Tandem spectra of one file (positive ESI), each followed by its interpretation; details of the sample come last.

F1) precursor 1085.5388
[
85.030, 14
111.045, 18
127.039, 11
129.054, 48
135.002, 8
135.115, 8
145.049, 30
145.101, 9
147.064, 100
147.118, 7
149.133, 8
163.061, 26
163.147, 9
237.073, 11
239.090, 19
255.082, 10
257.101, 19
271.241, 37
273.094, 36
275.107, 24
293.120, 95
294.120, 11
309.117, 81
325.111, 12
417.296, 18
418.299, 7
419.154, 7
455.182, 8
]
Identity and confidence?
Level 3: C50H84O25 | [M+H]+ | Capsianoside ii or isomer | C=CC(C)(CCC=C(C)CCC=C(C)CCC=C(C)COC1OC(C)C(O)C(OC2OC(COC3OC(C)C(O)C(O)C3O)C(O)C(O)C2O)C1O)OC1OC(CO)C(O)C(O)C1OC1OC(CO)C(O)C(O)C1O. (Lipids and lipid-like molecules > Prenol lipids). Retention time: 305 s.
Peak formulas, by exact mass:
- m/z 419.154 C18H27O11+
- m/z 417.296 C26H41O4+
- m/z 325.111 C12H21O10+
- m/z 309.117 C12H21O9+
- m/z 275.107 C19H15O2+
- m/z 271.241 C20H31+
- m/z 257.101 C12H17O6+
- m/z 255.082 C19H11O+
- m/z 239.090 C12H15O5+
- m/z 237.073 C12H13O5+
- m/z 163.147 C12H19+
- m/z 163.061 C6H11O5+
- m/z 149.133 C11H17+
- m/z 147.064 C6H11O4+
- m/z 145.101 C11H13+
- m/z 145.049 C6H9O4+
- m/z 135.115 C10H15+
- m/z 129.054 C6H9O3+
- m/z 127.039 C6H7O3+
- m/z 111.045 C6H7O2+

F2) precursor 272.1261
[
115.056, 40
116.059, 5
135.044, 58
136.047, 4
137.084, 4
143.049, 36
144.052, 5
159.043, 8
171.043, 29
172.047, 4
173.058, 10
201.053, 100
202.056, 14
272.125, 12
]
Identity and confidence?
C16H17NO3, seen as [M+H]+. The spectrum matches Piperyline, O=C(C=CC=Cc1ccc2c(c1)OCO2)N1CCCC1 (MSI level 2). Class: Benzodioxoles. Retention time: 347 s.
Peak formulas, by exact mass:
- m/z 272.125 C16H18NO3+ precursor
- m/z 201.053 C12H9O3+
- m/z 173.058 C11H9O2+
- m/z 171.043 C11H7O2+
- m/z 159.043 C10H7O2+
- m/z 143.049 C10H7O+
- m/z 135.044 C8H7O2+
- m/z 115.056 C9H7+

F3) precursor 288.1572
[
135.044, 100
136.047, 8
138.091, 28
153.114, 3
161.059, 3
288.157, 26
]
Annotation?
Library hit: Piperanine; C17H21NO3; [M+H]+; O=C(C=CCCc1ccc2c(c1)OCO2)N1CCCCC1. Class: Organoheterocyclic compounds > Benzodioxoles. Retention time: 368 s.
Peak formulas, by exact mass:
- m/z 288.157 C17H22NO3+ precursor
- m/z 161.059 C10H9O2+
- m/z 138.091 C8H12NO+
- m/z 135.044 C8H7O2+ methylenedioxybenzyl or methoxybenzoyl

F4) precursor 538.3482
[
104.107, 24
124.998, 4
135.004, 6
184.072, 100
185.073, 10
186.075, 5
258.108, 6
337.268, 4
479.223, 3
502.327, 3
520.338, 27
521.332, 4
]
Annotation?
Ion C26H53NO8P+, likely [M+H]+ of C26H52NO8P; structure open. Likely class: Glycerophospholipids. Estimated probability 0.96. Retention time: 369 s.
Peak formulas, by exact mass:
- m/z 520.338 C26H51NO7P+
- m/z 258.108 C8H21NO6P+
- m/z 184.072 C5H15NO4P+
- m/z 124.998 C2H6O4P+
- m/z 104.107 C5H14NO+

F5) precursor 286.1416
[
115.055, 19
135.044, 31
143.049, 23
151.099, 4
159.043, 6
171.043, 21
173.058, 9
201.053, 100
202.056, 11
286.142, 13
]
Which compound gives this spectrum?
Level 2: Piperine | C17H19NO3 | [M+H]+ | O=C(C=CC=Cc1ccc2c(c1)OCO2)N1CCCCC1. Class: Alkaloids and derivatives. Retention time: 372 s.
Peak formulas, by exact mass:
- m/z 286.142 C17H20NO3+ precursor
- m/z 201.053 C12H9O3+
- m/z 173.058 C11H9O2+
- m/z 171.043 C11H7O2+
- m/z 159.043 C10H7O2+
- m/z 143.049 C10H7O+
- m/z 135.044 C8H7O2+
- m/z 115.055 C9H7+

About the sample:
Source given for the study: food metagenome
Acquired on: maXis
Preparation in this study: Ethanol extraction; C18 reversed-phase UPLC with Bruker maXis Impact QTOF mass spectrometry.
Sample metadata: material: food; extract: ethanol; method: C18 RP-UPLC, Bruker maXis Impact QTOF
Project: ONR - Human Diet - QTOF
